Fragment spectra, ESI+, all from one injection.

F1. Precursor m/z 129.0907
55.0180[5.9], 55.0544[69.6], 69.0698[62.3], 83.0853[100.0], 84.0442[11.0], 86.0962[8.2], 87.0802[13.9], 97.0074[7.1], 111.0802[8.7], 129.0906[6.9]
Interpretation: Likely formula C7H12O2 ([M+H]+, ion C7H13O2+). (p = 0.92). Eluted at 2.4 min.
Assigned peaks: m/z 55.0180 C3H3O+; m/z 55.0544 C4H7+; m/z 69.0698 C5H9+; m/z 83.0853 C6H11+; m/z 87.0802 C5H11O+; m/z 111.0802 C7H11O+; m/z 129.0906 C7H13O2+ (precursor)
Chance of each structure for C7H12O2 [M+H]+: 0.04 CCC1CCCC(=O)O1; 0.04 4-butan-2-yloxetan-2-one, CCC(C)C1CC(=O)O1; 0.04 CC1CCC(=O)OC1C; 0.88 something else

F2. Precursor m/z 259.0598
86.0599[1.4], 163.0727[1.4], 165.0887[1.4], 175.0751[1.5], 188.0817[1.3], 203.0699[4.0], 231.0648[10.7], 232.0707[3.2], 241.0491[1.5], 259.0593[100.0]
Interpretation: Ion formula C14H11O5+; adduct and structure open. (p = 0.97). Eluted at 2.5 min.
Assigned peaks: m/z 175.0751 C11H11O2+; m/z 203.0699 C12H11O3+; m/z 231.0648 C13H11O4+; m/z 241.0491 C14H9O4+; m/z 259.0593 C14H11O5+ (precursor)
Chance of each structure for C14H10O5 [M+H]+: 0.18 Cc1c2cc(O)c(=O)cc-2oc2cc(O)c(O)cc12; 0.82 something else

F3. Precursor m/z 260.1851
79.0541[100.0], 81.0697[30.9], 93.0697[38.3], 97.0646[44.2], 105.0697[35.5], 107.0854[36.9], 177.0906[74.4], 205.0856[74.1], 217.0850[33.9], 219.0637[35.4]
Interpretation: Likely formula C13H22O4 ([M+NH4]+, ion C13H26NO4+). (p = 0.93). Eluted at 2.6 min.
Assigned peaks: m/z 79.0541 C6H7+; m/z 81.0697 C6H9+; m/z 93.0697 C7H9+; m/z 97.0646 C6H9O+; m/z 105.0697 C8H9+; m/z 107.0854 C8H11+

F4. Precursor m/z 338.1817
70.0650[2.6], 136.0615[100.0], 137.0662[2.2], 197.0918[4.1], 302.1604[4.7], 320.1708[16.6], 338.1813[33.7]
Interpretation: Likely formula C15H23N5O4 ([M+H]+, ion C15H24N5O4+). (p = 0.98). Eluted at 2.7 min.
Assigned peaks: m/z 136.0615 C5H6N5+; m/z 197.0918 C9H13N2O3+; m/z 302.1604 C15H20N5O2+; m/z 320.1708 C15H22N5O3+; m/z 338.1813 C15H24N5O4+ (precursor)

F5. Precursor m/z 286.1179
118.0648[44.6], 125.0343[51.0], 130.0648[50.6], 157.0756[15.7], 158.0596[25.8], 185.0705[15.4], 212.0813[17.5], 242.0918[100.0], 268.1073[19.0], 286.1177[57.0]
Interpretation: Likely formula C15H15N3O3 ([M+H]+, ion C15H16N3O3+). (p = 0.87). Eluted at 2.7 min.
Assigned peaks: m/z 118.0648 C8H8N+; m/z 125.0343 C5H5N2O2+; m/z 130.0648 C9H8N+; m/z 157.0756 C10H9N2+; m/z 158.0596 C10H8NO+; m/z 185.0705 C11H9N2O+; m/z 212.0813 C12H10N3O+; m/z 242.0918 C13H12N3O2+; m/z 268.1073 C15H14N3O2+; m/z 286.1177 C15H16N3O3+ (precursor)
Chance of each structure: 0.11 CC(O)C1NC(=O)C(=Cc2c[nH]c3ccccc23)NC1=O as [M+H]+ (in silico); 0.05 CC(O)C1NC(=O)C2CC3(O)c4ccccc4NC3N2C1=O as [M+H-H2O]+; 0.04 3-(3-hydroxypropylamino)-4-(1H-indol-3-yl)pyrrole-2,5-dione, O=C1NC(=O)C(c2c[nH]c3ccccc23)=C1NCCCO as [M+H]+; 0.80 something else

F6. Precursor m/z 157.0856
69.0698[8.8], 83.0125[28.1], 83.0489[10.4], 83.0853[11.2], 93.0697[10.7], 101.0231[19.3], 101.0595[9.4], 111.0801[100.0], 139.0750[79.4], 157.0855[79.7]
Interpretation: Ion formula C8H13O3+; adduct and structure open. (p = 1.00). Eluted at 2.7 min.
Assigned peaks: m/z 69.0698 C5H9+; m/z 83.0125 C4H3O2+; m/z 83.0489 C5H7O+; m/z 83.0853 C6H11+; m/z 93.0697 C7H9+; m/z 101.0231 C4H5O3+; m/z 101.0595 C5H9O2+; m/z 111.0801 C7H11O+; m/z 139.0750 C8H11O2+; m/z 157.0855 C8H13O3+ (precursor)

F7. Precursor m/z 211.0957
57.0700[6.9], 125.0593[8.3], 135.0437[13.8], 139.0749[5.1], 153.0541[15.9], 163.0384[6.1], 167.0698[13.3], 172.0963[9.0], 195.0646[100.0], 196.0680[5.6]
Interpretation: Likely formula C11H14O4 ([M+H]+, ion C11H15O4+). (p = 0.77). Eluted at 2.8 min.
Assigned peaks: m/z 57.0700 C4H9+; m/z 125.0593 C7H9O2+; m/z 135.0437 C8H7O2+; m/z 139.0749 C8H11O2+; m/z 153.0541 C8H9O3+; m/z 163.0384 C9H7O3+; m/z 167.0698 C9H11O3+; m/z 195.0646 C10H11O4+

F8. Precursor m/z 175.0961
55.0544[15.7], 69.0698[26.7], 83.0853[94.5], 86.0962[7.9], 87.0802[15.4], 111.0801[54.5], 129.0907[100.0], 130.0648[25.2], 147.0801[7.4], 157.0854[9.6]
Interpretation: [M+H]+ of C8H14O4. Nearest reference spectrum Suberic acid, O=C(O)CCCCCCC(=O)O; the fit is partial, so an isomer is as likely. In shorthand, FA 8:1;O2. Belongs to Lipids and lipid-like molecules > Fatty Acyls. Eluted at 2.8 min.
Assigned peaks: m/z 55.0544 C4H7+; m/z 69.0698 C5H9+; m/z 83.0853 C6H11+; m/z 87.0802 C5H11O+; m/z 111.0801 C7H11O+; m/z 129.0907 C7H13O2+; m/z 157.0854 C8H13O3+

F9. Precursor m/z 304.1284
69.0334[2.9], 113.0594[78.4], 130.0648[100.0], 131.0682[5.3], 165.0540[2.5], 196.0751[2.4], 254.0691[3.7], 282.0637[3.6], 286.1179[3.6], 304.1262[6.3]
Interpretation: Likely formula C15H17N3O4 ([M+H]+, ion C15H18N3O4+). (p = 0.74). Eluted at 2.8 min.
Assigned peaks: m/z 113.0594 C6H9O2+; m/z 130.0648 C9H8N+; m/z 304.1262 C15H18N3O4+ (precursor)

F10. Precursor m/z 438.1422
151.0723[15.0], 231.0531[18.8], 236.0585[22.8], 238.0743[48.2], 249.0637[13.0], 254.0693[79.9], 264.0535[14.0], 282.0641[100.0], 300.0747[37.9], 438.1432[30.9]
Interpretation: Ion C16H18F2N9O4+; neutral C16H17F2N9O4, RDBE 12; structure open. Eluted at 2.8 min.
Assigned peaks: m/z 231.0531 C8H4FN8+; m/z 236.0585 C6H8F2N5O3+; m/z 238.0743 C6H10F2N5O3+; m/z 249.0637 C8H6FN8O+; m/z 264.0535 C7H8F2N5O4+; m/z 438.1432 C16H18F2N9O4+ (precursor)

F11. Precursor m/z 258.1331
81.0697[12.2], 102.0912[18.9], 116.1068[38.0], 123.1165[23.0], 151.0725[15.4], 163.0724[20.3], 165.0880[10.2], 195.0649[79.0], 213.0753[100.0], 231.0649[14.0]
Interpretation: Ion formula C12H20NO5+; adduct and structure open. (p = 0.97). Eluted at 2.9 min.
Assigned peaks: m/z 81.0697 C6H9+; m/z 195.0649 C10H11O4+; m/z 213.0753 C10H13O5+

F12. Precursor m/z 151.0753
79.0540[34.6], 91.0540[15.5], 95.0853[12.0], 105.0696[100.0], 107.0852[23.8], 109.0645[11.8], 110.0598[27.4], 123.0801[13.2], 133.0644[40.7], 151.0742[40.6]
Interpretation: Ion formula C9H11O2+; adduct and structure open. (p = 1.00). Eluted at 2.9 min.
Assigned peaks: m/z 79.0540 C6H7+; m/z 91.0540 C7H7+; m/z 95.0853 C7H11+; m/z 105.0696 C8H9+; m/z 107.0852 C8H11+; m/z 109.0645 C7H9O+; m/z 123.0801 C8H11O+; m/z 133.0644 C9H9O+; m/z 151.0742 C9H11O2+ (precursor)

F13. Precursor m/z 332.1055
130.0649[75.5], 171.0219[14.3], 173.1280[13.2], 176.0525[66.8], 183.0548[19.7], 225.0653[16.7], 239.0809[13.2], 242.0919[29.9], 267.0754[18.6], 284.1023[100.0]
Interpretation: Likely formula C16H17N3O3S ([M+H]+, ion C16H18N3O3S+). Class: Indoles and derivatives. (p = 0.97). Eluted at 3.0 min.
Assigned peaks: m/z 130.0649 C9H8N+; m/z 176.0525 C10H10NS+; m/z 183.0548 C11H7N2O+; m/z 225.0653 C13H9N2O2+; m/z 239.0809 C14H11N2O2+; m/z 242.0919 C13H12N3O2+; m/z 267.0754 C15H11N2O3+; m/z 284.1023 C15H14N3O3+
Chance of each structure for C16H17N3O3S [M+H]+: 0.11 CSC1(Cc2c[nH]c3ccccc23)NC(=O)C(C(C)=O)NC1=O (in silico); 0.05 CSC1(CO)C(=O)NC(=Cc2c[nH]c3ccccc23)C(=O)N1C; 0.84 something else

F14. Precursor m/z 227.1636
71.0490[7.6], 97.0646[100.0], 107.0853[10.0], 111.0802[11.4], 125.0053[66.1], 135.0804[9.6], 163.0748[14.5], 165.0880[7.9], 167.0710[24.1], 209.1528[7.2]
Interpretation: Likely formula C13H22O3 ([M+H]+, ion C13H23O3+). (p = 0.96). Eluted at 3.0 min.
Assigned peaks: m/z 71.0490 C4H7O+; m/z 97.0646 C6H9O+; m/z 107.0853 C8H11+; m/z 111.0802 C7H11O+; m/z 209.1528 C13H21O2+

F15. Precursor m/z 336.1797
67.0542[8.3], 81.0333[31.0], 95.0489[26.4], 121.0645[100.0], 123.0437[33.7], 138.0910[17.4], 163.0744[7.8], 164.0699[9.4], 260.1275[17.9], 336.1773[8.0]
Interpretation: Likely formula C18H25NO5 ([M+H]+, ion C18H26NO5+). Class: Phenols. (p = 0.88). Eluted at 3.0 min.
Assigned peaks: m/z 67.0542 C5H7+; m/z 81.0333 C5H5O+; m/z 95.0489 C6H7O+; m/z 121.0645 C8H9O+; m/z 123.0437 C7H7O2+; m/z 138.0910 C8H12NO+; m/z 163.0744 C10H11O2+; m/z 164.0699 C9H10NO2+; m/z 260.1275 C15H18NO3+; m/z 336.1773 C18H26NO5+ (precursor)

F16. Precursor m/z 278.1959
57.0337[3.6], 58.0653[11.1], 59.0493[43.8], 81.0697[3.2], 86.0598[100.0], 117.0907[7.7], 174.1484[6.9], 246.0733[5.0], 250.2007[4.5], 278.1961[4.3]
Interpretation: Likely formula C13H27NO5 ([M+H]+, ion C13H28NO5+). (p = 0.94). Eluted at 3.2 min.
Assigned peaks: m/z 58.0653 C3H8N+; m/z 59.0493 C3H7O+; m/z 86.0598 C4H8NO+; m/z 117.0907 C6H13O2+; m/z 174.1484 C9H20NO2+; m/z 250.2007 C12H28NO4+; m/z 278.1961 C13H28NO5+ (precursor)

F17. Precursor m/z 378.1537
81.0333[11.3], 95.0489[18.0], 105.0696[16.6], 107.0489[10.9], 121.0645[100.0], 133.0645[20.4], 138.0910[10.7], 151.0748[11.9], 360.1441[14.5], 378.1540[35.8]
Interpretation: Tentative composition C19H24NO7+. (p = 0.85). Eluted at 3.2 min.
Assigned peaks: m/z 81.0333 C5H5O+; m/z 95.0489 C6H7O+; m/z 105.0696 C8H9+; m/z 107.0489 C7H7O+; m/z 121.0645 C8H9O+; m/z 133.0645 C9H9O+; m/z 138.0910 C8H12NO+; m/z 151.0748 C9H11O2+; m/z 360.1441 C19H22NO6+; m/z 378.1540 C19H24NO7+ (precursor)

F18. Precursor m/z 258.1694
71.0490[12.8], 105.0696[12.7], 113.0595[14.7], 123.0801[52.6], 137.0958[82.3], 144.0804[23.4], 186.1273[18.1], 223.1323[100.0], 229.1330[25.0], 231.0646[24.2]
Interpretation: Ion formula C13H24NO4+; adduct and structure open. (p = 1.00). Eluted at 3.2 min.
Assigned peaks: m/z 71.0490 C4H7O+; m/z 105.0696 C8H9+; m/z 113.0595 C6H9O2+; m/z 123.0801 C8H11O+; m/z 137.0958 C9H13O+; m/z 186.1273 C13H16N+; m/z 223.1323 C13H19O3+

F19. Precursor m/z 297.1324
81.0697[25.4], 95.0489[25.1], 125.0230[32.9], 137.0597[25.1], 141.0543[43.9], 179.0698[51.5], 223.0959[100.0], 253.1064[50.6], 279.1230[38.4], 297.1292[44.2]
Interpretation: Likely formula C15H20O6 ([M+H]+, ion C15H21O6+). (p = 0.84). Eluted at 3.3 min.
Assigned peaks: m/z 81.0697 C6H9+; m/z 95.0489 C6H7O+; m/z 125.0230 C6H5O3+; m/z 137.0597 C8H9O2+; m/z 141.0543 C7H9O3+; m/z 179.0698 C10H11O3+; m/z 223.0959 C12H15O4+; m/z 253.1064 C13H17O5+; m/z 279.1230 C15H19O5+; m/z 297.1292 C15H21O6+ (precursor)

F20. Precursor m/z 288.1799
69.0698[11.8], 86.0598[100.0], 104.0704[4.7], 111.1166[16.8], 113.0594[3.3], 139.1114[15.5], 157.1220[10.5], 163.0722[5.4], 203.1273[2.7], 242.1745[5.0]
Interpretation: Likely formula C14H25NO5 ([M+H]+, ion C14H26NO5+). (p = 0.99). Eluted at 3.3 min.
Assigned peaks: m/z 69.0698 C5H9+; m/z 86.0598 C4H8NO+; m/z 104.0704 C4H10NO2+; m/z 111.1166 C8H15+; m/z 139.1114 C9H15O+; m/z 157.1220 C9H17O2+; m/z 242.1745 C13H24NO3+

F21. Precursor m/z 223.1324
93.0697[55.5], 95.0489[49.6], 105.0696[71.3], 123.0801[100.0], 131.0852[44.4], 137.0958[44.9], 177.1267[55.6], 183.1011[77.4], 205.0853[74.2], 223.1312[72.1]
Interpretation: Ion formula C13H19O3+; adduct and structure open. (p = 0.99). Eluted at 3.3 min.
Assigned peaks: m/z 93.0697 C7H9+; m/z 95.0489 C6H7O+; m/z 105.0696 C8H9+; m/z 123.0801 C8H11O+; m/z 131.0852 C10H11+; m/z 137.0958 C9H13O+; m/z 177.1267 C12H17O+; m/z 183.1011 C10H15O3+; m/z 223.1312 C13H19O3+ (precursor)

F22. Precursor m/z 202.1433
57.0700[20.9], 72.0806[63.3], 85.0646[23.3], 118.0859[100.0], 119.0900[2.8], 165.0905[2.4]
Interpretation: Likely formula C10H19NO3 ([M+H]+, ion C10H20NO3+). Class: Carboxylic acids and derivatives. (p = 0.98). Eluted at 3.3 min.
Assigned peaks: m/z 57.0700 C4H9+; m/z 72.0806 C4H10N+; m/z 85.0646 C5H9O+; m/z 118.0859 C5H12NO2+
Chance of each structure for C10H19NO3 [M+H]+: 0.07 3-methyl-2-(2-methylbutanoylamino)butanoic acid, CCC(C)C(=O)NC(C(=O)O)C(C)C (in silico); 0.04 CC(C)CC(=O)NC(C(=O)O)C(C)C; 0.89 something else

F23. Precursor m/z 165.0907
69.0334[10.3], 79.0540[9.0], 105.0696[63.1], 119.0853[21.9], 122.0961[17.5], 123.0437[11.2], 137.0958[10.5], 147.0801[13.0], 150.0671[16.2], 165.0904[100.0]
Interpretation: Ion formula C10H13O2+; adduct and structure open. Possibly formed in the source. (p = 0.99). Eluted at 3.4 min.
Assigned peaks: m/z 69.0334 C4H5O+; m/z 79.0540 C6H7+; m/z 105.0696 C8H9+; m/z 119.0853 C9H11+; m/z 123.0437 C7H7O2+; m/z 137.0958 C9H13O+; m/z 147.0801 C10H11O+; m/z 150.0671 C9H10O2+•; m/z 165.0904 C10H13O2+ (precursor)

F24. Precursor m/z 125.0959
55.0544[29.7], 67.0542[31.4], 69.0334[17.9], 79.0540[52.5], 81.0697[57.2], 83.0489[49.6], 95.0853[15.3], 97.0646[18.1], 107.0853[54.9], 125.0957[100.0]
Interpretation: Ion formula C8H13O+; adduct and structure open. (p = 1.00). Eluted at 3.4 min.
Assigned peaks: m/z 55.0544 C4H7+; m/z 67.0542 C5H7+; m/z 69.0334 C4H5O+; m/z 79.0540 C6H7+; m/z 81.0697 C6H9+; m/z 83.0489 C5H7O+; m/z 95.0853 C7H11+; m/z 97.0646 C6H9O+; m/z 107.0853 C8H11+; m/z 125.0957 C8H13O+ (precursor)

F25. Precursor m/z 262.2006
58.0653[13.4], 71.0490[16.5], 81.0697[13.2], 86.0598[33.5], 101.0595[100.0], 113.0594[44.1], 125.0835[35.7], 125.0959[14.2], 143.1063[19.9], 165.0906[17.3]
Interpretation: Ion formula C13H28NO4+; adduct and structure open. (p = 0.97). Eluted at 3.4 min.
Assigned peaks: m/z 71.0490 C4H7O+; m/z 81.0697 C6H9+; m/z 101.0595 C5H9O2+; m/z 113.0594 C6H9O2+; m/z 125.0959 C8H13O+; m/z 143.1063 C8H15O2+

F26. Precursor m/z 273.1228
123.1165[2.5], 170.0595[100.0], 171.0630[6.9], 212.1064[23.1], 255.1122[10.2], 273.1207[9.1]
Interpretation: Likely formula C15H16N2O3 ([M+H]+, ion C15H17N2O3+). (p = 0.71). Eluted at 3.4 min.
Assigned peaks: m/z 170.0595 C11H8NO+; m/z 212.1064 C14H14NO+; m/z 255.1122 C15H15N2O2+; m/z 273.1207 C15H17N2O3+ (precursor)
Chance of each structure for C15H16N2O3 [M+H]+: 0.07 Cyclopiamide G, CC1(C)NC(=O)C2C1Cc1cccc3c1C2(O)C(=O)N3; 0.04 O=C(O)CCCNC(=O)C=Cc1c[nH]c2ccccc12 (in silico); 0.89 something else

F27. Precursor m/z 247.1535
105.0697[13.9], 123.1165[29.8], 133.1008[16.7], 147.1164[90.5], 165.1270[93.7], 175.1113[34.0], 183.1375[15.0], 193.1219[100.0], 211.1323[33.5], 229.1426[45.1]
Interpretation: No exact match. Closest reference: Hydroxysebacic acid, O=C(O)CCCCCCC(O)CC(=O)O ([M+H]+ 219.1227), shifted by +28.0313 (+C2H4). Formula C12H22O5, [M+H]+. Suggests C2H4 more (chain two carbons longer, or two methyls). The link is tentative. Eluted at 3.4 min.
Assigned peaks: m/z 147.1164 C11H15+; m/z 165.1270 C11H17O+; m/z 175.1113 C12H15O+; m/z 183.1375 C11H19O2+; m/z 193.1219 C12H17O2+; m/z 211.1323 C12H19O3+; m/z 229.1426 C12H21O4+

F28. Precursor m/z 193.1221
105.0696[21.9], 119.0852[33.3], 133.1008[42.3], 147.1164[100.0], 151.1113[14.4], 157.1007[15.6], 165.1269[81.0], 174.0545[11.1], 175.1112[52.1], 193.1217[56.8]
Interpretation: Ion formula C12H17O2+; adduct and structure open. Possibly formed in the source. (p = 1.00) May be an in-source fragment of F27. Eluted at 3.4 min.
Assigned peaks: m/z 105.0696 C8H9+; m/z 119.0852 C9H11+; m/z 133.1008 C10H13+; m/z 147.1164 C11H15+; m/z 151.1113 C10H15O+; m/z 157.1007 C12H13+; m/z 165.1269 C11H17O+; m/z 175.1112 C12H15O+; m/z 193.1217 C12H17O2+ (precursor)

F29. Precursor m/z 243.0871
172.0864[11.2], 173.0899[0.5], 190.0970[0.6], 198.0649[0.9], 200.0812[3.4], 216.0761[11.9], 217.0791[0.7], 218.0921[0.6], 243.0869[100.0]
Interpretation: Putatively lumichrome (C12H10N4O2, [M+H]+): Cc1cc2nc3[nH]c(=O)[nH]c(=O)c3nc2cc1C Isomers are not excluded. Compound class: Organoheterocyclic compounds > Pteridines and derivatives. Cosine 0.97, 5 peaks. Eluted at 3.5 min.
Assigned peaks: m/z 172.0864 C10H10N3+; m/z 198.0649 C11H8N3O+; m/z 200.0812 C11H10N3O+; m/z 216.0761 C11H10N3O2+; m/z 243.0869 C12H11N4O2+ (precursor)

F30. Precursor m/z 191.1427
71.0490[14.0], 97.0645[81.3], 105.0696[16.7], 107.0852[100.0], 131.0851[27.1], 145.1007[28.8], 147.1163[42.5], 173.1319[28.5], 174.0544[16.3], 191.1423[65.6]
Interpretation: Ion formula C13H19O+; adduct and structure open. (p = 1.00). Eluted at 3.5 min.
Assigned peaks: m/z 71.0490 C4H7O+; m/z 97.0645 C6H9O+; m/z 105.0696 C8H9+; m/z 107.0852 C8H11+; m/z 131.0851 C10H11+; m/z 145.1007 C11H13+; m/z 147.1163 C11H15+; m/z 173.1319 C13H17+; m/z 191.1423 C13H19O+ (precursor)

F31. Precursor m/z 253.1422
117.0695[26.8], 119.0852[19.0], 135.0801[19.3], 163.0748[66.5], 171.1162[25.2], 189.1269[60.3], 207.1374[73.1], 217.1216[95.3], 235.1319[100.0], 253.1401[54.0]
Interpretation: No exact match. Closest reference: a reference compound, CC1C(=O)OC2C1CCC1(C)C(=O)C(=O)C(O)C(C)C21 ([M+H]+ 281.1384), shifted by -27.9949 (-CO). Ion C14H21O4+, neutral C14H20O4. Treat the relationship as a lead only. Eluted at 3.5 min.
Assigned peaks: m/z 119.0852 C9H11+; m/z 135.0801 C9H11O+; m/z 163.0748 C10H11O2+; m/z 171.1162 C13H15+; m/z 189.1269 C13H17O+; m/z 207.1374 C13H19O2+; m/z 217.1216 C14H17O2+; m/z 235.1319 C14H19O3+; m/z 253.1401 C14H21O4+ (precursor)

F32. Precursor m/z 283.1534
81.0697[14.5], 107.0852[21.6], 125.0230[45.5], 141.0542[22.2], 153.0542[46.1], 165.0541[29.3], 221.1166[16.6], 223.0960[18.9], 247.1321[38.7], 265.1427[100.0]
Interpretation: Ion formula C15H23O5+; adduct and structure open. (p = 1.00). Eluted at 3.6 min.
Assigned peaks: m/z 81.0697 C6H9+; m/z 107.0852 C8H11+; m/z 125.0230 C6H5O3+; m/z 141.0542 C7H9O3+; m/z 153.0542 C8H9O3+; m/z 165.0541 C9H9O3+; m/z 221.1166 C13H17O3+; m/z 223.0960 C12H15O4+; m/z 247.1321 C15H19O3+; m/z 265.1427 C15H21O4+

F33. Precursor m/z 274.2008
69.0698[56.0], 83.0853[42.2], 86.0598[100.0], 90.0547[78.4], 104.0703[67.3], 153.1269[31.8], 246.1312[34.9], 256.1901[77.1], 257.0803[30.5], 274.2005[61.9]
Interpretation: Likely formula C14H27NO4 ([M+H]+, ion C14H28NO4+). Class: Carboxylic acids and derivatives. (p = 0.95). Eluted at 3.6 min.
Assigned peaks: m/z 69.0698 C5H9+; m/z 83.0853 C6H11+; m/z 86.0598 C4H8NO+; m/z 90.0547 C3H8NO2+; m/z 104.0703 C4H10NO2+; m/z 153.1269 C10H17O+; m/z 256.1901 C14H26NO3+; m/z 274.2005 C14H28NO4+ (precursor)

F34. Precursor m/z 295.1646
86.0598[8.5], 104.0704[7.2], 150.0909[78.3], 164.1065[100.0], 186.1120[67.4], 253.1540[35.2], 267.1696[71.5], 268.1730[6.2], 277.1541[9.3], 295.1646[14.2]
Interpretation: Likely formula C15H22N2O4 ([M+H]+, ion C15H23N2O4+). (p = 0.78). Eluted at 3.6 min.
Assigned peaks: m/z 86.0598 C4H8NO+; m/z 104.0704 C4H10NO2+; m/z 150.0909 C9H12NO+; m/z 164.1065 C10H14NO+; m/z 186.1120 C9H16NO3+; m/z 253.1540 C13H21N2O3+; m/z 267.1696 C14H23N2O3+; m/z 277.1541 C15H21N2O3+; m/z 295.1646 C15H23N2O4+ (precursor)

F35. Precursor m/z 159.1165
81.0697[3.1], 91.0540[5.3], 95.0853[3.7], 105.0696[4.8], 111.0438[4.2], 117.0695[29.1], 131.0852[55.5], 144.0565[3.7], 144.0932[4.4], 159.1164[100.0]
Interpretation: Ion formula C12H15+; adduct and structure open. (p = 1.00). Eluted at 3.6 min.
Assigned peaks: m/z 81.0697 C6H9+; m/z 91.0540 C7H7+; m/z 95.0853 C7H11+; m/z 105.0696 C8H9+; m/z 117.0695 C9H9+; m/z 131.0852 C10H11+; m/z 159.1164 C12H15+ (precursor)

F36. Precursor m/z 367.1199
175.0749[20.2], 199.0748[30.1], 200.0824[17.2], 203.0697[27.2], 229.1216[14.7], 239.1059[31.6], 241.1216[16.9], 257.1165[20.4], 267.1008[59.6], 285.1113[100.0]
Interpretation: Likely formula C18H22O6S ([M+H]+, ion C18H23O6S+). (p = 0.89). Eluted at 3.6 min.
Assigned peaks: m/z 175.0749 C11H11O2+; m/z 199.0748 C13H11O2+; m/z 200.0824 C13H12O2+•; m/z 203.0697 C12H11O3+; m/z 229.1216 C15H17O2+; m/z 239.1059 C16H15O2+; m/z 241.1216 C16H17O2+; m/z 257.1165 C16H17O3+; m/z 267.1008 C17H15O3+; m/z 285.1113 C17H17O4+

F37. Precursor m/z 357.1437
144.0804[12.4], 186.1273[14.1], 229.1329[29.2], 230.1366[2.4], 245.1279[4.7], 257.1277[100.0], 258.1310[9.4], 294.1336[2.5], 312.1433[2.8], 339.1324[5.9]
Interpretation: Tentative composition C19H21N2O5+. Another ion of the same compound would help confirm this. (p = 0.60). Eluted at 3.6 min.
Assigned peaks: m/z 144.0804 C10H10N+; m/z 186.1273 C13H16N+; m/z 229.1329 C14H17N2O+; m/z 245.1279 C14H17N2O2+; m/z 257.1277 C15H17N2O2+; m/z 339.1324 C19H19N2O4+

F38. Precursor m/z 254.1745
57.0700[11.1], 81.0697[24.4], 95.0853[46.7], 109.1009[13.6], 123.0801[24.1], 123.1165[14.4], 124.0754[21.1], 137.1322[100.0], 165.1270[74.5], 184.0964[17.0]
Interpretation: Ion formula C14H24NO3+; adduct and structure open. (p = 1.00). Eluted at 3.6 min.
Assigned peaks: m/z 57.0700 C4H9+; m/z 81.0697 C6H9+; m/z 95.0853 C7H11+; m/z 109.1009 C8H13+; m/z 123.0801 C8H11O+; m/z 124.0754 C7H10NO+; m/z 137.1322 C10H17+; m/z 165.1270 C11H17O+; m/z 184.0964 C9H14NO3+

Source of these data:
Species: Alternaria
MS platform: Q Exactive
Study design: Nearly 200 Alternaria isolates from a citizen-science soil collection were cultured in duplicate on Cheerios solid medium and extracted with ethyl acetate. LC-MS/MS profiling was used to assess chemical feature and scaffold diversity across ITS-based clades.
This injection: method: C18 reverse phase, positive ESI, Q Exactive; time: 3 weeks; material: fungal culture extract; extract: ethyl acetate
Study: Chemical and Genetic Fungal Diversity
Repository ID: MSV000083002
